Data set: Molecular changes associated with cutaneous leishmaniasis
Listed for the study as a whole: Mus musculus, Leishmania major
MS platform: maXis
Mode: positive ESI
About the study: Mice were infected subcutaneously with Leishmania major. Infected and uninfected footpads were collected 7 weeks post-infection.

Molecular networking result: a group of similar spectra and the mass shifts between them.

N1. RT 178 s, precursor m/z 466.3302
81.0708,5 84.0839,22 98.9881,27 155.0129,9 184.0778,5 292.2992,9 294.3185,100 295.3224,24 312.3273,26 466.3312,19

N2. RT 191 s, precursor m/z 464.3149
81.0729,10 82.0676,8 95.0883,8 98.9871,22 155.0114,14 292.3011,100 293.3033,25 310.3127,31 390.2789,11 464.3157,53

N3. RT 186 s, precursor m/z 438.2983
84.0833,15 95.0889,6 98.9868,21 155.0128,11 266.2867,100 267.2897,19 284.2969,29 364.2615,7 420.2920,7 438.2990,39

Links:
N1 - N3: 28.0319 (+C2H4)
N1 - N2: 2.0153 (+H2)

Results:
N1: Ion C23H49NO6P+, likely [M+H]+ of C23H48NO6P; structure open. Confidence 0.91.
N3: [M+H]+ of C21H44NO6P. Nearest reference: LPE O-16:1; the fit is partial. Double-bond position and branching are not determined.
N2: [M+H]+ of C23H46NO6P. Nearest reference: LPE O-18:2; the fit is partial.
